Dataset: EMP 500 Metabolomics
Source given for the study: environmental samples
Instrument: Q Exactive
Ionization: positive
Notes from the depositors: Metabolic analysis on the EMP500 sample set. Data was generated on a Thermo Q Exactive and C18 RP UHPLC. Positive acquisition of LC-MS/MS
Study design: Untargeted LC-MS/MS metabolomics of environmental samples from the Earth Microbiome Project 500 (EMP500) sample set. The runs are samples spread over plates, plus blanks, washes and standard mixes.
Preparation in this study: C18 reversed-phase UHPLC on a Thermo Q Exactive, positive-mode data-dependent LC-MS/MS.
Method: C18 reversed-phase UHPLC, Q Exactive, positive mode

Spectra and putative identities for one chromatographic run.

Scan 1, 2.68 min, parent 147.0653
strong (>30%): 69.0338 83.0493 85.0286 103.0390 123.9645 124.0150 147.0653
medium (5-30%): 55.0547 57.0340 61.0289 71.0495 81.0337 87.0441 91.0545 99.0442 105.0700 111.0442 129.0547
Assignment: The ion is C6H11O4+.
Peak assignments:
  147.0653 C6H11O4+ precursor
  129.0547 C6H9O3+ loss of H2O
  111.0442 C6H7O2+ loss of 2 H2O
  103.0390 C4H7O3+ loss of C2H4O
  99.0442 C5H7O2+ loss of CH4O2
  87.0441 C4H7O2+ loss of C2H4O2
  85.0286 C4H5O2+ loss of C2H6O2
  83.0493 C5H7O+ loss of CH2O2 + H2O
  81.0337 C5H5O+ loss of CH6O3
  71.0495 C4H7O+ loss of C2H4O3
  69.0338 C4H5O+ loss of C2H6O3
  61.0289 C2H5O2+ loss of C4H6O2
  57.0340 C3H5O+ loss of C3H6O3
  55.0547 C4H7+ loss of C2H4O4

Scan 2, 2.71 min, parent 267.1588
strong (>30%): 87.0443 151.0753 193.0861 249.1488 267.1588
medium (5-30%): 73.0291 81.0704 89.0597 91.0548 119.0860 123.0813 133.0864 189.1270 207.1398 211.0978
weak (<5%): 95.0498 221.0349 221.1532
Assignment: The ion is C15H23O4+.
Peak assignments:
  267.1588 C15H23O4+ precursor
  249.1488 C15H21O3+ loss of H2O
  221.1532 C14H21O2+ loss of CH2O2
  211.0978 C11H15O4+ loss of C4H8
  193.0861 C11H13O3+ loss of C4H10O
  189.1270 C13H17O+ loss of C2H6O3
  151.0753 C9H11O2+
  123.0813 C8H11O+
  119.0860 C9H11+
  95.0498 C6H7O+
  91.0548 C7H7+
  87.0443 C4H7O2+
  81.0704 C6H9+
  73.0291 C3H5O2+

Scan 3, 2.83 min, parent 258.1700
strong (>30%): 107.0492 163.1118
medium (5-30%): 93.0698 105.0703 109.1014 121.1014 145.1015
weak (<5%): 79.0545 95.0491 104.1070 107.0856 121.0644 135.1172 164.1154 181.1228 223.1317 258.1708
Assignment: Ion C13H24NO4+, likely [M+NH4]+ of C13H20O4; structure open.
Peak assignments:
  258.1708 C13H24NO4+ precursor
  181.1228 C11H17O2+ loss of C2H7NO2
  163.1118 C11H15O+ loss of C2H9NO3
  145.1015 C11H13+
  121.1014 C9H13+
  121.0644 C8H9O+
  109.1014 C8H13+
  107.0856 C8H11+
  107.0492 C7H7O+
  105.0703 C8H9+
  93.0698 C7H9+

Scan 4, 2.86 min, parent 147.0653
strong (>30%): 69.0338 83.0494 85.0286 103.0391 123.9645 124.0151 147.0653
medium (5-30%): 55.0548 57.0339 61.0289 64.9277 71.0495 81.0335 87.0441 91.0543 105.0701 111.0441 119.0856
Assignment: The ion is C6H11O4+. May be an in-source fragment.
Peak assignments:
  147.0653 C6H11O4+ precursor
  111.0441 C6H7O2+ loss of 2 H2O
  103.0391 C4H7O3+ loss of C2H4O
  87.0441 C4H7O2+ loss of C2H4O2
  85.0286 C4H5O2+ loss of C2H6O2
  83.0494 C5H7O+ loss of CH2O2 + H2O
  81.0335 C5H5O+ loss of CH6O3
  71.0495 C4H7O+ loss of C2H4O3
  69.0338 C4H5O+ loss of C2H6O3
  61.0289 C2H5O2+ loss of C4H6O2
  57.0339 C3H5O+ loss of C3H6O3
  55.0548 C4H7+ loss of C2H4O4

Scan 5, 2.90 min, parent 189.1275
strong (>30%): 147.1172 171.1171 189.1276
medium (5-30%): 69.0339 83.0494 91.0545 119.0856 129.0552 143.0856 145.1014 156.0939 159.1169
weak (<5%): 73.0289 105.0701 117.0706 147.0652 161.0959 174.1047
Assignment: The ion is C13H17O+.
Peak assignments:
  189.1276 C13H17O+ precursor
  171.1171 C13H15+ loss of H2O
  161.0959 C11H13O+ loss of C2H4
  159.1169 C12H15+ loss of CH2O
  156.0939 C12H12+•
  147.1172 C11H15+ loss of C2H2O
  145.1014 C11H13+ loss of C2H4O
  143.0856 C11H11+ loss of C2H6O
  119.0856 C9H11+ loss of C4H6O
  117.0706 C9H9+ loss of C4H8O
  105.0701 C8H9+ loss of C5H8O
  91.0545 C7H7+ loss of C6H10O
  83.0494 C5H7O+
  69.0339 C4H5O+

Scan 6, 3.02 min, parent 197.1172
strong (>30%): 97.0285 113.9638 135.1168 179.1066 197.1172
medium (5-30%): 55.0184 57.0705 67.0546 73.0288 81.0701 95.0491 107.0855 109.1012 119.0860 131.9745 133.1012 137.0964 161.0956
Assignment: The ion is C11H17O3+.
Peak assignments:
  197.1172 C11H17O3+ precursor
  179.1066 C11H15O2+ loss of H2O
  161.0956 C11H13O+ loss of 2 H2O
  137.0964 C9H13O+ loss of C2H4O2
  135.1168 C10H15+ loss of CH2O3
  133.1012 C10H13+ loss of CH2O2 + H2O
  119.0860 C9H11+ loss of C2H6O3
  109.1012 C8H13+ loss of C3H4O3
  107.0855 C8H11+ loss of C3H6O3
  97.0285 C5H5O2+
  95.0491 C6H7O+
  81.0701 C6H9+
  73.0288 C3H5O2+
  67.0546 C5H7+
  57.0705 C4H9+
  55.0184 C3H3O+

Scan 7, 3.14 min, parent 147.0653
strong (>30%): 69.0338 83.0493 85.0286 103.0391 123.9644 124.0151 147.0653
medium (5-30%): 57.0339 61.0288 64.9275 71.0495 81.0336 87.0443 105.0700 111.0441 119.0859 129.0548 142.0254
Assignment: The ion is C6H11O4+.
Ranked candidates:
  Isosorbide, OC1COC2C(O)COC12 as [M+H]+ (0.21)
  1,5-anhydro-glucitol, OCC1OCC(O)C(O)C1O as [M+H-H2O]+ (0.08)
  Arabino-2-deoxyhexose, OCC1OC(O)CC(O)C1O as [M+H-H2O]+ (0.07)
  2-[(1R)-1,2-dihydroxyethyl]oxolane-3,4-diol, OCC(O)C1OCC(O)C1O as [M+H-H2O]+ (0.05)
  5-[(1R)-1,2-dihydroxyethyl]oxolane-2,4-diol, OCC(O)C1OC(O)CC1O as [M+H-H2O]+ (0.03)
  other (0.56)
Peak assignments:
  147.0653 C6H11O4+ precursor
  129.0548 C6H9O3+ loss of H2O
  111.0441 C6H7O2+ loss of 2 H2O
  103.0391 C4H7O3+ loss of C2H4O
  87.0443 C4H7O2+ loss of C2H4O2
  85.0286 C4H5O2+ loss of C2H6O2
  83.0493 C5H7O+ loss of CH2O2 + H2O
  81.0336 C5H5O+ loss of CH6O3
  71.0495 C4H7O+ loss of C2H4O3
  69.0338 C4H5O+ loss of C2H6O3
  61.0288 C2H5O2+ loss of C4H6O2
  57.0339 C3H5O+ loss of C3H6O3

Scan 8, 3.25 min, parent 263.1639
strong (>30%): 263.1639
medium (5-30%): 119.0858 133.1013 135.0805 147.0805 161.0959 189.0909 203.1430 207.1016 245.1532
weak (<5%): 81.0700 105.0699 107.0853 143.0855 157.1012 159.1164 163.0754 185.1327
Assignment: The ion is C16H23O3+.
Peak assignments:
  263.1639 C16H23O3+ precursor
  245.1532 C16H21O2+ loss of H2O
  207.1016 C12H15O3+ loss of C4H8
  203.1430 C14H19O+ loss of C2H4O2
  189.0909 C12H13O2+ loss of C4H10O
  185.1327 C14H17+ loss of C2H6O3
  163.0754 C10H11O2+
  161.0959 C11H13O+
  159.1164 C12H15+
  157.1012 C12H13+
  147.0805 C10H11O+
  143.0855 C11H11+
  135.0805 C9H11O+
  133.1013 C10H13+
  119.0858 C9H11+
  107.0853 C8H11+
  105.0699 C8H9+
  81.0700 C6H9+

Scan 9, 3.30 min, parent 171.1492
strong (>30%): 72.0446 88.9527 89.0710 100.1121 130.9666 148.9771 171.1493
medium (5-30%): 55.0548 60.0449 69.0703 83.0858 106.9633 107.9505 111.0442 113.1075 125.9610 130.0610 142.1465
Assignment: Ion C9H19N2O+, likely [M+H]+ of C9H18N2O; structure open.
Ranked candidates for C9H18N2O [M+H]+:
  3-Cyclohexyl-1,1-dimethylurea, CN(C)C(=O)NC1CCCCC1 (0.33)
  1-Cyclohexyl-3-ethylurea, CCNC(=O)NC1CCCCC1 (0.04)
  other (0.63)
Peak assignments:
  171.1493 C9H19N2O+ precursor
  113.1075 C6H13N2+ loss of C3H6O
  100.1121 C6H14N+ loss of C3H5NO
  89.0710 C3H9N2O+ loss of C6H10
  83.0858 C6H11+ loss of C3H8N2O
  72.0446 C3H6NO+ loss of C6H13N
  69.0703 C5H9+
  60.0449 C2H6NO+
  55.0548 C4H7+

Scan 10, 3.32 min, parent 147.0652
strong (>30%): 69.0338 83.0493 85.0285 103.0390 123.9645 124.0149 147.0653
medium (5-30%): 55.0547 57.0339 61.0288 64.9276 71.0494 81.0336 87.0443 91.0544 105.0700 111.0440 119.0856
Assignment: The ion is C6H11O4+.
Ranked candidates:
  Isosorbide, OC1COC2C(O)COC12 as [M+H]+ (0.21)
  1,5-anhydro-glucitol, OCC1OCC(O)C(O)C1O as [M+H-H2O]+ (0.08)
  Arabino-2-deoxyhexose, OCC1OC(O)CC(O)C1O as [M+H-H2O]+ (0.07)
  2-[(1R)-1,2-dihydroxyethyl]oxolane-3,4-diol, OCC(O)C1OCC(O)C1O as [M+H-H2O]+ (0.05)
  5-[(1R)-1,2-dihydroxyethyl]oxolane-2,4-diol, OCC(O)C1OC(O)CC1O as [M+H-H2O]+ (0.03)
  other (0.56)
Peak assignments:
  147.0653 C6H11O4+ precursor
  111.0440 C6H7O2+ loss of 2 H2O
  103.0390 C4H7O3+ loss of C2H4O
  87.0443 C4H7O2+ loss of C2H4O2
  85.0285 C4H5O2+ loss of C2H6O2
  83.0493 C5H7O+ loss of CH2O2 + H2O
  81.0336 C5H5O+ loss of CH6O3
  71.0494 C4H7O+ loss of C2H4O3
  69.0338 C4H5O+ loss of C2H6O3
  61.0288 C2H5O2+ loss of C4H6O2
  57.0339 C3H5O+ loss of C3H6O3
  55.0547 C4H7+ loss of C2H4O4

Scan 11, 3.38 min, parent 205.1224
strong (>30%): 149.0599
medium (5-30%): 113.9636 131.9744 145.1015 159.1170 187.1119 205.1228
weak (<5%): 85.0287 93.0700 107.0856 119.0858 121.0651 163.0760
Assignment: The ion is C13H17O2+.
Peak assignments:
  205.1228 C13H17O2+ precursor
  187.1119 C13H15O+ loss of H2O
  163.0760 C10H11O2+ loss of C3H6
  159.1170 C12H15+ loss of CH2O2
  149.0599 C9H9O2+ loss of C4H8
  145.1015 C11H13+ loss of C2H4O2
  119.0858 C9H11+ loss of C4H6O2

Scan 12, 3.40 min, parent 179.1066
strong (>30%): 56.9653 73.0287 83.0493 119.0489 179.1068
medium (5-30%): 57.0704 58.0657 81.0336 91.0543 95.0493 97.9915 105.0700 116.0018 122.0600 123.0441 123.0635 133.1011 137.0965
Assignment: The ion is C11H15O2+.
Peak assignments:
  179.1068 C11H15O2+ precursor
  137.0965 C9H13O+ loss of C2H2O
  133.1011 C10H13+ loss of CH2O2
  123.0441 C7H7O2+ loss of C4H8
  119.0489 C8H7O+ loss of C3H8O
  105.0700 C8H9+ loss of C3H6O2
  95.0493 C6H7O+ loss of C5H8O
  91.0543 C7H7+ loss of C4H8O2
  83.0493 C5H7O+ loss of C6H8O
  81.0336 C5H5O+ loss of C6H10O
  73.0287 C3H5O2+
  57.0704 C4H9+

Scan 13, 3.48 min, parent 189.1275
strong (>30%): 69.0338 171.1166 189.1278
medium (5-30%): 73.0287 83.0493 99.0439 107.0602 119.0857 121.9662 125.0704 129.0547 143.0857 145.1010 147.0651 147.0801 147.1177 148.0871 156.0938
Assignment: The ion is C13H17O+.
Peak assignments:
  189.1278 C13H17O+ precursor
  171.1166 C13H15+ loss of H2O
  156.0938 C12H12+•
  147.1177 C11H15+ loss of C2H2O
  147.0801 C10H11O+ loss of C3H6
  145.1010 C11H13+ loss of C2H4O
  143.0857 C11H11+ loss of C2H6O
  119.0857 C9H11+ loss of C4H6O
  83.0493 C5H7O+
  69.0338 C4H5O+

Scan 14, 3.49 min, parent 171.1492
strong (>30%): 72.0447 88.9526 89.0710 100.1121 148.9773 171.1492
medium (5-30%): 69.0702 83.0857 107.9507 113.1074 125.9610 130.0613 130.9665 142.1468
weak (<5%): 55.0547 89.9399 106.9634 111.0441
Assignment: Ion C9H19N2O+, likely [M+H]+ of C9H18N2O; structure open.
Ranked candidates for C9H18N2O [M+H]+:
  3-Cyclohexyl-1,1-dimethylurea, CN(C)C(=O)NC1CCCCC1 (0.33)
  1-Cyclohexyl-3-ethylurea, CCNC(=O)NC1CCCCC1 (0.04)
  other (0.63)
Peak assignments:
  171.1492 C9H19N2O+ precursor
  113.1074 C6H13N2+ loss of C3H6O
  100.1121 C6H14N+ loss of C3H5NO
  89.0710 C3H9N2O+ loss of C6H10
  83.0857 C6H11+ loss of C3H8N2O
  72.0447 C3H6NO+ loss of C6H13N
  69.0702 C5H9+
  55.0547 C4H7+

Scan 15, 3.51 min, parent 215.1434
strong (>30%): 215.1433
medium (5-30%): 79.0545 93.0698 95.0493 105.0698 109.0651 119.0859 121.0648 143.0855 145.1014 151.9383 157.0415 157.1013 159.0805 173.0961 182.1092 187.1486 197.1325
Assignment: The ion is C15H19O+. Likely class: Prenol lipids. May be an in-source fragment.
Peak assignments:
  215.1433 C15H19O+ precursor
  197.1325 C15H17+ loss of H2O
  187.1486 C14H19+ loss of CO
  182.1092 C14H14+•
  173.0961 C12H13O+ loss of C3H6
  159.0805 C11H11O+ loss of C4H8
  157.1013 C12H13+ loss of C3H6O
  145.1014 C11H13+ loss of C4H6O
  143.0855 C11H11+ loss of C4H8O
  121.0648 C8H9O+ loss of C7H10
  119.0859 C9H11+ loss of C6H8O
  109.0651 C7H9O+
  105.0698 C8H9+
  95.0493 C6H7O+
  93.0698 C7H9+
  79.0545 C6H7+

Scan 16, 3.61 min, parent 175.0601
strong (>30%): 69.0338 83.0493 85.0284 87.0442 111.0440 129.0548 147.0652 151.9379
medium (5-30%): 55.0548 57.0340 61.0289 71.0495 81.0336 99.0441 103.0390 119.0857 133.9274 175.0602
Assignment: The ion is C7H11O5+.
Peak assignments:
  175.0602 C7H11O5+ precursor
  147.0652 C6H11O4+ loss of CO
  129.0548 C6H9O3+ loss of CH2O2
  111.0440 C6H7O2+ loss of CH2O2 + H2O
  103.0390 C4H7O3+ loss of C3H4O2
  99.0441 C5H7O2+ loss of C2H4O3
  87.0442 C4H7O2+ loss of C3H4O3
  85.0284 C4H5O2+ loss of C3H6O3
  83.0493 C5H7O+ loss of C2H4O4
  81.0336 C5H5O+ loss of C2H6O4
  71.0495 C4H7O+
  69.0338 C4H5O+
  61.0289 C2H5O2+
  57.0340 C3H5O+
  55.0548 C4H7+

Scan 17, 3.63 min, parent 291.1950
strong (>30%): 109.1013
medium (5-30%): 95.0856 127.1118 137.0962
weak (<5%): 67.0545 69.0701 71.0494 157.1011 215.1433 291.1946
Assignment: The ion is C18H27O3+.
Peak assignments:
  291.1946 C18H27O3+ precursor
  157.1011 C12H13+
  137.0962 C9H13O+
  127.1118 C8H15O+
  109.1013 C8H13+
  95.0856 C7H11+
  71.0494 C4H7O+
  67.0545 C5H7+

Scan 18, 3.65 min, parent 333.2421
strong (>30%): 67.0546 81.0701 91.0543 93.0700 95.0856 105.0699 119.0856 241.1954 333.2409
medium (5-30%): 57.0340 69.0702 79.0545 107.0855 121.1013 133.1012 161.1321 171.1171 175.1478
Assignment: The ion is C21H33O3+.
Peak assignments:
  333.2409 C21H33O3+ precursor
  241.1954 C18H25+ loss of C3H8O3
  175.1478 C13H19+
  171.1171 C13H15+
  161.1321 C12H17+
  133.1012 C10H13+
  121.1013 C9H13+
  119.0856 C9H11+
  107.0855 C8H11+
  105.0699 C8H9+
  95.0856 C7H11+
  93.0700 C7H9+
  91.0543 C7H7+
  81.0701 C6H9+
  79.0545 C6H7+
  69.0702 C5H9+
  67.0546 C5H7+
  57.0340 C3H5O+

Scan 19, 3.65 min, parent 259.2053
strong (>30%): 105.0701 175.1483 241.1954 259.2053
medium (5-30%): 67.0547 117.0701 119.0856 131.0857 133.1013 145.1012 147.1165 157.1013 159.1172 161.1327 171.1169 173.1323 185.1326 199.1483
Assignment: The ion is C18H27O+. Likely class: Fatty Acyls.
Peak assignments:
  259.2053 C18H27O+ precursor
  241.1954 C18H25+ loss of H2O
  199.1483 C15H19+ loss of C3H8O
  185.1326 C14H17+ loss of C4H10O
  175.1483 C13H19+ loss of C5H8O
  173.1323 C13H17+ loss of C5H10O
  171.1169 C13H15+ loss of C5H12O
  161.1327 C12H17+ loss of C6H10O
  159.1172 C12H15+
  157.1013 C12H13+
  147.1165 C11H15+
  145.1012 C11H13+
  133.1013 C10H13+
  131.0857 C10H11+
  119.0856 C9H11+
  117.0701 C9H9+
  105.0701 C8H9+
  67.0547 C5H7+

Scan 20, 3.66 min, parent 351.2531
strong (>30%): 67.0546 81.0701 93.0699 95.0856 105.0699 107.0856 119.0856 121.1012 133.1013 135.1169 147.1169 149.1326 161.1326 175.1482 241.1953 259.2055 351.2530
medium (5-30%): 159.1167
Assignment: The ion is C21H35O4+.
Peak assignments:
  351.2530 C21H35O4+ precursor
  259.2055 C18H27O+ loss of C3H8O3
  241.1953 C18H25+
  175.1482 C13H19+
  161.1326 C12H17+
  159.1167 C12H15+
  149.1326 C11H17+
  147.1169 C11H15+
  135.1169 C10H15+
  133.1013 C10H13+
  121.1012 C9H13+
  119.0856 C9H11+
  107.0856 C8H11+
  105.0699 C8H9+
  95.0856 C7H11+
  93.0699 C7H9+
  81.0701 C6H9+
  67.0546 C5H7+

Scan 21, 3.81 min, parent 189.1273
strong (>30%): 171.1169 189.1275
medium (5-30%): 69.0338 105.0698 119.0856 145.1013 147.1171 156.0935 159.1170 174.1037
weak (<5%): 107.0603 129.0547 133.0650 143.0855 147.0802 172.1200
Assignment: The ion is C13H17O+.
Peak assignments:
  189.1275 C13H17O+ precursor
  174.1037 C12H14O+•
  171.1169 C13H15+ loss of H2O
  159.1170 C12H15+ loss of CH2O
  156.0935 C12H12+•
  147.1171 C11H15+ loss of C2H2O
  147.0802 C10H11O+ loss of C3H6
  145.1013 C11H13+ loss of C2H4O
  143.0855 C11H11+ loss of C2H6O
  133.0650 C9H9O+ loss of C4H8
  119.0856 C9H11+ loss of C4H6O
  105.0698 C8H9+ loss of C5H8O
  69.0338 C4H5O+

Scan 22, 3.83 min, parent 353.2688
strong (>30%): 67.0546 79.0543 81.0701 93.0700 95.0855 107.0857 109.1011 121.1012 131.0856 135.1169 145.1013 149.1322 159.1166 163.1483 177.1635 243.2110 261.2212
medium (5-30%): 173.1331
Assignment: The ion is C21H37O4+.
Peak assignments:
  261.2212 C18H29O+ loss of C3H8O3
  243.2110 C18H27+
  177.1635 C13H21+
  173.1331 C13H17+
  163.1483 C12H19+
  159.1166 C12H15+
  149.1322 C11H17+
  145.1013 C11H13+
  135.1169 C10H15+
  131.0856 C10H11+
  121.1012 C9H13+
  109.1011 C8H13+
  107.0857 C8H11+
  95.0855 C7H11+
  93.0700 C7H9+
  81.0701 C6H9+
  79.0543 C6H7+
  67.0546 C5H7+

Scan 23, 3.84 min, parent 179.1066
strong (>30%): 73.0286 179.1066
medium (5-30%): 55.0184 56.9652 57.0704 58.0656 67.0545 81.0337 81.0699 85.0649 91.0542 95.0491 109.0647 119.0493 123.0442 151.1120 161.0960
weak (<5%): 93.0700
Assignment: The ion is C11H15O2+.
Peak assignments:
  179.1066 C11H15O2+ precursor
  161.0960 C11H13O+ loss of H2O
  151.1120 C10H15O+ loss of CO
  123.0442 C7H7O2+ loss of C4H8
  119.0493 C8H7O+ loss of C3H8O
  109.0647 C7H9O+ loss of C4H6O
  95.0491 C6H7O+ loss of C5H8O
  93.0700 C7H9+ loss of C4H6O2
  91.0542 C7H7+ loss of C4H8O2
  85.0649 C5H9O+ loss of C6H6O
  81.0699 C6H9+ loss of C5H6O2
  81.0337 C5H5O+ loss of C6H10O
  73.0286 C3H5O2+
  67.0545 C5H7+
  57.0704 C4H9+
  55.0184 C3H3O+

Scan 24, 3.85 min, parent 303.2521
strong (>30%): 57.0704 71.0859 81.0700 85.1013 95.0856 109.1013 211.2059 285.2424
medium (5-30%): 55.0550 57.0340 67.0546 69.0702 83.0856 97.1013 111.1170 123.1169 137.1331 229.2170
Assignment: Lipid MG 14:0 (C17H34O4, [M+H]+), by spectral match. Branching and the place of the chain on the backbone are not determined. (monoacylglycerol).
Peak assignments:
  285.2424 C17H33O3+ loss of H2O
  229.2170 C14H29O2+ loss of C3H6O2
  211.2059 C14H27O+ loss of C3H8O3
  137.1331 C10H17+
  123.1169 C9H15+
  111.1170 C8H15+
  109.1013 C8H13+
  97.1013 C7H13+
  95.0856 C7H11+
  85.1013 C6H13+
  83.0856 C6H11+
  81.0700 C6H9+
  71.0859 C5H11+
  69.0702 C5H9+
  67.0546 C5H7+
  57.0704 C4H9+
  57.0340 C3H5O+
  55.0550 C4H7+

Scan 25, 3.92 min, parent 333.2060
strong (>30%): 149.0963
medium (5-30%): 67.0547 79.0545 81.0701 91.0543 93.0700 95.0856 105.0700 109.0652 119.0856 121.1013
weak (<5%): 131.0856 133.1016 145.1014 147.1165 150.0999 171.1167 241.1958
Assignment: The ion is C20H29O4+.
Peak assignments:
  241.1958 C18H25+ loss of C2H4O4
  149.0963 C10H13O+
  147.1165 C11H15+
  145.1014 C11H13+
  133.1016 C10H13+
  131.0856 C10H11+
  121.1013 C9H13+
  119.0856 C9H11+
  109.0652 C7H9O+
  105.0700 C8H9+
  95.0856 C7H11+
  93.0700 C7H9+
  91.0543 C7H7+
  81.0701 C6H9+
  79.0545 C6H7+
  67.0547 C5H7+

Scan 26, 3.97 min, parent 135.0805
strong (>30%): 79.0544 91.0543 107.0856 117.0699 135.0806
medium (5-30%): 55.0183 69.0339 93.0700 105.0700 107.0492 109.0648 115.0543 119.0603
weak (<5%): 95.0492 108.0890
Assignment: The ion is C9H11O+.
Peak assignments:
  135.0806 C9H11O+ precursor
  117.0699 C9H9+ loss of H2O
  109.0648 C7H9O+ loss of C2H2
  107.0856 C8H11+ loss of CO
  107.0492 C7H7O+ loss of C2H4
  105.0700 C8H9+ loss of CH2O
  95.0492 C6H7O+ loss of C3H4
  93.0700 C7H9+ loss of C2H2O
  91.0543 C7H7+ loss of C2H4O
  79.0544 C6H7+ loss of C3H4O
  69.0339 C4H5O+ loss of C5H6
  55.0183 C3H3O+ loss of C6H8

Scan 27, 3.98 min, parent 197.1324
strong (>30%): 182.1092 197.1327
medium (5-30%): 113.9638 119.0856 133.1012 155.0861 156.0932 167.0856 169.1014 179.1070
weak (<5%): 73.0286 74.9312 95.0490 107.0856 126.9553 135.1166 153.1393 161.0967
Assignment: The ion is C15H17+.
Peak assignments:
  197.1327 C15H17+ precursor
  182.1092 C14H14+•
  169.1014 C13H13+ loss of C2H4
  167.0856 C13H11+ loss of C2H6
  156.0932 C12H12+•
  155.0861 C12H11+ loss of C3H6
  133.1012 C10H13+ loss of C5H4
  119.0856 C9H11+ loss of C6H6
  107.0856 C8H11+ loss of C7H6

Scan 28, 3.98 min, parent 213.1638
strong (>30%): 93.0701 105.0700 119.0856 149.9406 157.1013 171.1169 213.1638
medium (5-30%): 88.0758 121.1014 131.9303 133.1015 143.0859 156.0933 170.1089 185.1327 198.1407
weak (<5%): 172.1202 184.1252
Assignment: The ion is C16H21+.
Peak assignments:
  213.1638 C16H21+ precursor
  185.1327 C14H17+ loss of C2H4
  171.1169 C13H15+ loss of C3H6
  170.1089 C13H14+•
  157.1013 C12H13+ loss of C4H8
  156.0933 C12H12+•
  143.0859 C11H11+ loss of C5H10
  133.1015 C10H13+ loss of C6H8
  121.1014 C9H13+ loss of C7H8
  119.0856 C9H11+ loss of C7H10
  105.0700 C8H9+
  93.0701 C7H9+

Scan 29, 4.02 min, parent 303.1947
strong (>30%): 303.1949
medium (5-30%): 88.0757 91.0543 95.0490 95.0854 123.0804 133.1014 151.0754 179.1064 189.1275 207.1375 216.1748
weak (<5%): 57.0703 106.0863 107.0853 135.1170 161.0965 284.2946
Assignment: The ion is C19H27O3+.
Peak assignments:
  303.1949 C19H27O3+ precursor
  207.1375 C13H19O2+ loss of C6H8O
  189.1275 C13H17O+
  179.1064 C11H15O2+
  161.0965 C11H13O+
  151.0754 C9H11O2+
  135.1170 C10H15+
  133.1014 C10H13+
  123.0804 C8H11O+
  107.0853 C8H11+
  95.0854 C7H11+
  95.0490 C6H7O+
  91.0543 C7H7+
  57.0703 C4H9+
